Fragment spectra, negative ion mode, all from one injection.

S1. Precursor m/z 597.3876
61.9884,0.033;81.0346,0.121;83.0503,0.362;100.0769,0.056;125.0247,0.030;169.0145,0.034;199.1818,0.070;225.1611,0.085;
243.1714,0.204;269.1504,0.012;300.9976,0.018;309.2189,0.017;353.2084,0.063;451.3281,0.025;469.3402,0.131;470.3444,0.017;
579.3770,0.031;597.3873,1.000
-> C30H53N4O8-; most likely C30H54N4O8 as [M-H]-. No structure assigned. Likely class: Fatty Acyls. CE 27.5.
Peak formulas, by exact mass: m/z 597.3873 precursor; m/z 579.3770 C30H51N4O7- loss of H2O; m/z 469.3402 C24H45N4O5- loss of C6H8O3; m/z 451.3281 C23H47O8- loss of C7H6N4; m/z 353.2084 C18H29N2O5-; m/z 309.2189 C17H29N2O3-; m/z 243.1714 C12H23N2O3-; m/z 225.1611 C12H21N2O2-; m/z 199.1818 C11H23N2O-; m/z 169.0145 C7H5O5-; m/z 125.0247 C6H5O3-; m/z 100.0769 C5H10NO-; m/z 83.0503 C5H7O-; m/z 81.0346 C5H5O-
Chance of each structure for C30H54N4O8 [M-H]-: O=C(O)CCCCC(=O)NCCCCCCNC(=O)CCCCC(=O)NCCCCCCNC(=O)CCCCC(=O)O (in silico) (16%); O=C(O)CCCCCNC(=O)CCCCCNC(=O)CCCCCNC(=O)CCCCCNC(=O)CCCCC(=O)O (7%); not listed (77%)

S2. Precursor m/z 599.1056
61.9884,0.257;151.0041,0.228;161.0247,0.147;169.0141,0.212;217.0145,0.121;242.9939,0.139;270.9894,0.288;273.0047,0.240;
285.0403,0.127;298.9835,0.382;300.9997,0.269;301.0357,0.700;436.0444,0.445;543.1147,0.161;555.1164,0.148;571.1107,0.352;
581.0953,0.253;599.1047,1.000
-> Best ion formula, uncertain: C28H23O15-. CE 27.5.
Peak formulas, by exact mass: m/z 599.1047 precursor; m/z 581.0953 C28H21O14- loss of H2O; m/z 571.1107 C27H23O14- loss of CO; m/z 555.1164 C27H23O13- loss of CO2; m/z 543.1147 C26H23O13- loss of C2O2; m/z 436.0444 C22H12O10-•; m/z 301.0357 C15H9O7-; m/z 285.0403 C15H9O6-; m/z 169.0141 C7H5O5-; m/z 161.0247 C9H5O3-

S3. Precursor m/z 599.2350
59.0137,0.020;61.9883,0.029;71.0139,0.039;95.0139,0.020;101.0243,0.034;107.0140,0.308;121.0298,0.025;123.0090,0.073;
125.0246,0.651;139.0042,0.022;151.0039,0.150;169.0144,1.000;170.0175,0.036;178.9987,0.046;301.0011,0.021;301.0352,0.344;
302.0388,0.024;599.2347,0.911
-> Ion formula C28H39O14-; adduct and structure open. CE 27.5.
Peak formulas, by exact mass: m/z 599.2347 precursor; m/z 301.0352 C15H9O7-; m/z 169.0144 C7H5O5-; m/z 125.0246 C6H5O3-

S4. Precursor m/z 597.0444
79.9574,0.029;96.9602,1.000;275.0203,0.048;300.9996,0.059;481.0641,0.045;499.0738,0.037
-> No confident match or formula. CE 27.5.

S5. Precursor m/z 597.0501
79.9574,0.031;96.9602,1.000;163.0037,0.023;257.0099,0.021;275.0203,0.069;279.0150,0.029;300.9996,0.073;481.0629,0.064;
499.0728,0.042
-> Not annotated. CE 27.5.

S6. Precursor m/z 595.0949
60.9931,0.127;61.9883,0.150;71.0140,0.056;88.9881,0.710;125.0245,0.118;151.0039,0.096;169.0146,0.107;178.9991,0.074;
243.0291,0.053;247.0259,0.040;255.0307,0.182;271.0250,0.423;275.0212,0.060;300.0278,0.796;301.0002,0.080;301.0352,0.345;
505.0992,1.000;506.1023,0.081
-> Ion formula C25H23O17-; adduct and structure open. CE 27.5.
Peak formulas, by exact mass: m/z 505.0992 C23H21O13- loss of C2H2O4; m/z 301.0352 C15H9O7-; m/z 300.0278 C15H8O7-•; m/z 247.0259 C12H7O6-; m/z 169.0146 C7H5O5-; m/z 125.0245 C6H5O3-; m/z 88.9881 C2HO4-; m/z 71.0140 C3H3O2-; m/z 60.9931 CHO3-

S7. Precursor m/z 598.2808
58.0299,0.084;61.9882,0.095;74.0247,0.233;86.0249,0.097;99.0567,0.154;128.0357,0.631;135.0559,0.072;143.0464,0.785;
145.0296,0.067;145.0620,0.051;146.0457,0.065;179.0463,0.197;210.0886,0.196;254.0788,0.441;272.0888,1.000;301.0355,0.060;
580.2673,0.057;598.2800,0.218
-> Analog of LTC4 (CCCCCC=CCC=CC=CC=CC(SCC(N=C(O)CCC(N)C(=O)O)C(O)=NCC(=O)O)C(O)CCCC(=O)O); mass difference -26.0157, -C2H2. So [M-H]- of C28H45N3O9S. Likely change: C2H2 fewer. The link is tentative. CE 27.5.
Peak formulas, by exact mass: m/z 598.2800 precursor; m/z 272.0888 C10H14N3O6-; m/z 254.0788 C10H12N3O5-; m/z 210.0886 C9H12N3O3-; m/z 179.0463 C8H7N2O3-; m/z 146.0457 C5H8NO4-; m/z 145.0620 C5H9N2O3-; m/z 145.0296 C9H5O2-; m/z 143.0464 C5H7N2O3-; m/z 135.0559 C7H7N2O-; m/z 128.0357 C5H6NO3-; m/z 99.0567 C4H7N2O-; m/z 86.0249 C3H4NO2-; m/z 74.0247 C2H4NO2-; m/z 58.0299 C2H4NO-

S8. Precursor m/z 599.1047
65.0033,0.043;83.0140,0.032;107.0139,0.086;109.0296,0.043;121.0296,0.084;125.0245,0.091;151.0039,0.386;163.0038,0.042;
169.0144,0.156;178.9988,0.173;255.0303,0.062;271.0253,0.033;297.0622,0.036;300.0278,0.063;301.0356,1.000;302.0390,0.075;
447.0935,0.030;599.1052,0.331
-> [M-H]-, C28H24O15, c1(O)ccc(-c2oc3cc(O)cc(O)c3c(=O)c2OC2OC(C)C(O)C(O)C2OC(=O)c2cc(O)c(O)c(O)c2)cc1O, 2''-O-Galloylquercitrin [level 2] Ambiguous: 3''-Galloylquercitrin (CC1OC(Oc2c(-c3ccc(O)c(O)c3)oc3cc(O)cc(O)c3c2=O)C(O)C(OC(=O)c2cc(O)c(O)c(O)c2)C1O) fits too. CE 27.5.
Peak formulas, by exact mass: m/z 599.1052 precursor; m/z 301.0356 C15H9O7-; m/z 297.0622 C13H13O8-; m/z 169.0144 C7H5O5-; m/z 125.0245 C6H5O3-; m/z 121.0296 C7H5O2-; m/z 109.0296 C6H5O2-; m/z 83.0140 C4H3O2-; m/z 65.0033 C4HO-

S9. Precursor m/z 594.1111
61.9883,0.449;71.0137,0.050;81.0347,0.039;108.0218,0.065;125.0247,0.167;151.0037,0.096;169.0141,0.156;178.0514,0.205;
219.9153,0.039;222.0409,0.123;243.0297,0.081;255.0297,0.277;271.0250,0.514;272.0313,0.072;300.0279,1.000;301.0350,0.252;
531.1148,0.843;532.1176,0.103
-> No confident match or formula. CE 27.5.

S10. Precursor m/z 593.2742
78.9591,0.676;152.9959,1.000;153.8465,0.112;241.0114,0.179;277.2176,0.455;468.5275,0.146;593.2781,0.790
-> Level 3: LPI 18:3 | C27H47O12P | [M-H]-. CE 27.5.
Peak formulas, by exact mass: m/z 593.2781 precursor; m/z 277.2176 C18H29O2-; m/z 241.0114 C6H10O8P-; m/z 152.9959 C3H6O5P-; m/z 78.9591 O3P-

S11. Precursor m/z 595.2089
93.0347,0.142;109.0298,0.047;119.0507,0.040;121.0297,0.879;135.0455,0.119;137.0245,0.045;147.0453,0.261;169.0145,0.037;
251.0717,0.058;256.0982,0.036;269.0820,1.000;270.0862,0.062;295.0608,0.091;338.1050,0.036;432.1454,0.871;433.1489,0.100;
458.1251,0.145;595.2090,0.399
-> C34H31N2O8-; most likely C34H32N2O8 as [M-H]-. No structure assigned. CE 27.5.
Peak formulas, by exact mass: m/z 595.2090 precursor; m/z 458.1251 C26H20NO7- loss of C8H11NO; m/z 432.1454 C25H22NO6- loss of C9H9NO2; m/z 295.0608 C17H11O5-; m/z 269.0820 C16H13O4-; m/z 251.0717 C16H11O3-; m/z 147.0453 C9H7O2-; m/z 137.0245 C7H5O3-; m/z 135.0455 C8H7O2-; m/z 121.0297 C7H5O2-; m/z 119.0507 C8H7O-; m/z 109.0298 C6H5O2-; m/z 93.0347 C6H5O-
Chance of each structure for C34H32N2O8 [M-H]-: O=C(C=Cc1cc(O)c2c(c1)C(C(=O)NCCc1ccc(O)cc1)C(c1ccc(O)c(O)c1)O2)NCCc1ccc(O)cc1 (33%); Cannabisin B, O=C(NCCc1ccc(O)cc1)C1=Cc2cc(O)c(O)cc2C(c2ccc(O)c(O)c2)C1C(=O)NCCc1ccc(O)cc1 (8%); O=C(NCCc1ccc(O)cc1)C1C(=Cc2ccc(O)c(O)c2)C(=O)N(CCc2ccc(O)cc2)C1c1ccc(O)c(O)c1 (7%); O=C(NCCc1ccc(O)cc1)C(=Cc1ccc(O)c(O)c1)C(=Cc1ccc(O)c(O)c1)C(=O)NCCc1ccc(O)cc1 (in silico) (3%); not listed (49%)

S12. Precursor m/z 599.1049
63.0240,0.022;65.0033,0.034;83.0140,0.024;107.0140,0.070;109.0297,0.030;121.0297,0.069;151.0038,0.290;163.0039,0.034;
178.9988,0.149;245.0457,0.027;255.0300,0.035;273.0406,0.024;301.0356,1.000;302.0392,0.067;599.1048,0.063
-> [M-H]-, C28H24O15, CC1OC(Oc2c(-c3ccc(O)c(O)c3)oc3cc(O)cc(O)c3c2=O)C(OC(=O)c2cc(O)c(O)c(O)c2)C(O)C1O, 2''-O-Galloylquercitrin [level 2] Regioisomers cannot be ruled out by MS2. CE 27.5.
Peak formulas, by exact mass: m/z 599.1048 precursor; m/z 301.0356 C15H9O7-; m/z 273.0406 C14H9O6-; m/z 245.0457 C13H9O5-; m/z 121.0297 C7H5O2-; m/z 109.0297 C6H5O2-; m/z 83.0140 C4H3O2-; m/z 65.0033 C4HO-; m/z 63.0240 C5H3-

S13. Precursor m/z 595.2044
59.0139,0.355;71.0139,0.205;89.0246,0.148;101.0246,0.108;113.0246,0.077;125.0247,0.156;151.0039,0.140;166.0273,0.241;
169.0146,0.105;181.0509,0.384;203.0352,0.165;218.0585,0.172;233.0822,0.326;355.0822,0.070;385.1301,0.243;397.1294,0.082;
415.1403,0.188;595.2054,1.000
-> C28H35O14-; most likely C28H36O14 as [M-H]-. No structure assigned. Likely class: Lignan glycosides. CE 27.5.
Peak formulas, by exact mass: m/z 595.2054 precursor; m/z 415.1403 C22H23O8- loss of C6H12O6; m/z 397.1294 C22H21O7- loss of C6H14O7; m/z 385.1301 C21H21O7-; m/z 355.0822 C19H15O7-; m/z 233.0822 C13H13O4-; m/z 218.0585 C12H10O4-•; m/z 203.0352 C11H7O4-; m/z 181.0509 C9H9O4-; m/z 169.0146 C7H5O5-; m/z 166.0273 C8H6O4-•; m/z 125.0247 C6H5O3-; m/z 113.0246 C5H5O3-; m/z 101.0246 C4H5O3-; m/z 89.0246 C3H5O3-; m/z 71.0139 C3H3O2-; m/z 59.0139 C2H3O2-

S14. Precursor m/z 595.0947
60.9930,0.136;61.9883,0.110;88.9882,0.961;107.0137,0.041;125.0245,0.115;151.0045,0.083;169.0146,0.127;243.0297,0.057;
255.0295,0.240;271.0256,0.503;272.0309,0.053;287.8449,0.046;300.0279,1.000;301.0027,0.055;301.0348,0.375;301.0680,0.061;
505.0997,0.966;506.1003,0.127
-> Ion formula C25H23O17-; adduct and structure open. Likely class: Flavonoids. CE 27.5.
Peak formulas, by exact mass: m/z 505.0997 C23H21O13- loss of C2H2O4; m/z 300.0279 C15H8O7-•; m/z 243.0297 C13H7O5-; m/z 169.0146 C7H5O5-; m/z 125.0245 C6H5O3-; m/z 88.9882 C2HO4-; m/z 60.9930 CHO3-

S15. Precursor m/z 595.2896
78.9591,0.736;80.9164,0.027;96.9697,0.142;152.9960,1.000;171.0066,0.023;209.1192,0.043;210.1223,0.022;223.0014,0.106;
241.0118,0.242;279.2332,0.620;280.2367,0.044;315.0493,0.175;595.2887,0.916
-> LPI 18:2, C27H49O12P, [M-H]-; lysophosphatidylinositol by its class-specific fragments. CE 27.5.
Peak formulas, by exact mass: m/z 595.2887 precursor; m/z 315.0493 C9H16O10P-; m/z 279.2332 C18H31O2-; m/z 241.0118 C6H10O8P-; m/z 223.0014 C6H8O7P-; m/z 209.1192 C12H17O3-; m/z 152.9960 C3H6O5P-; m/z 96.9697 H2O4P-; m/z 78.9591 O3P-

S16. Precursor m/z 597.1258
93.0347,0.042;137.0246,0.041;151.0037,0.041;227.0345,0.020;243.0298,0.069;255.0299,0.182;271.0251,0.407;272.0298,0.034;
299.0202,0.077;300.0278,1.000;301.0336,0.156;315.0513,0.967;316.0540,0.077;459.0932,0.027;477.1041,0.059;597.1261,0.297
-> C29H25O14-; most likely C29H26O14 as [M-H]-. No structure assigned. CE 27.5.
Peak formulas, by exact mass: m/z 597.1261 precursor; m/z 477.1041 C22H21O12- loss of C7H4O2; m/z 315.0513 C16H11O7-; m/z 300.0278 C15H8O7-•; m/z 243.0298 C13H7O5-; m/z 137.0246 C7H5O3-; m/z 93.0347 C6H5O-
Chance of each structure for C29H26O14 [M-H]-: COc1cc(-c2oc3cc(O)cc(O)c3c(=O)c2OC2OC(COC(=O)c3ccc(O)cc3)C(O)C(O)C2O)ccc1O (in silico) (7%); COc1ccc(-c2oc3cc(O)cc(O)c3c(=O)c2OC2OC(COC(=O)c3ccc(O)cc3)C(O)C(O)C2O)cc1O (in silico) (4%); not listed (89%)

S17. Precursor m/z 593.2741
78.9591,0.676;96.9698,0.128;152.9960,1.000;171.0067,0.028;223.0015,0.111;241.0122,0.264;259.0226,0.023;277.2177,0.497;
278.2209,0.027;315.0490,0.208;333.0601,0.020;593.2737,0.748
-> Lipid: LPI 18:3 (C27H47O12P, [M-H]-). CE 27.5.
Peak formulas, by exact mass: m/z 593.2737 precursor; m/z 315.0490 C9H16O10P-; m/z 277.2177 C18H29O2-; m/z 241.0122 C6H10O8P-; m/z 223.0015 C6H8O7P-; m/z 152.9960 C3H6O5P-; m/z 96.9698 H2O4P-; m/z 78.9591 O3P-

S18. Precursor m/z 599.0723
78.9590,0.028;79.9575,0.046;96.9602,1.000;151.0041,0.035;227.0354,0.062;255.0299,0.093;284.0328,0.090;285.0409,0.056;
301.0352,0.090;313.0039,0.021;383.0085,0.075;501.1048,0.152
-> No confident match or formula. CE 27.5.

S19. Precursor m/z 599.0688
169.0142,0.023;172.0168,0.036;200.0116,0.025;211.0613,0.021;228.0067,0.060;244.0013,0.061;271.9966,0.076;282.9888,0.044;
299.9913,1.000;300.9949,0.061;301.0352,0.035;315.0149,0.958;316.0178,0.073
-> C27H19O16-; most likely C27H20O16 as [M-H]-. No structure assigned. CE 27.5.
Chance of each structure for C27H20O16 [M-H]-: COc1c(OC2OCC(OC(=O)c3cc(O)c(O)c(O)c3)C(O)C2O)cc2c(=O)oc3c(O)c(O)cc4c(=O)oc1c2c34 (12%); COc1c(O)cc2c(=O)oc3c(O)c(OC4OCC(O)C(OC(=O)c5cc(O)c(O)c(O)c5)C4O)cc4c(=O)oc1c2c34 (in silico) (5%); not listed (83%)

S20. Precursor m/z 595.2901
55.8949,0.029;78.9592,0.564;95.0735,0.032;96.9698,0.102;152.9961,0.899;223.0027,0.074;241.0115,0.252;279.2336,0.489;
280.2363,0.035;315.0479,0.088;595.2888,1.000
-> Level 3: LPI 18:2 | C27H49O12P | [M-H]-. CE 27.5.
Peak formulas, by exact mass: m/z 595.2888 precursor; m/z 279.2336 C18H31O2-; m/z 241.0115 C6H10O8P-; m/z 152.9961 C3H6O5P-; m/z 96.9698 H2O4P-; m/z 78.9592 O3P-

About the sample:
Study organism: Persicaria chinensis
Mass spectrometer: Q Exactive
Study: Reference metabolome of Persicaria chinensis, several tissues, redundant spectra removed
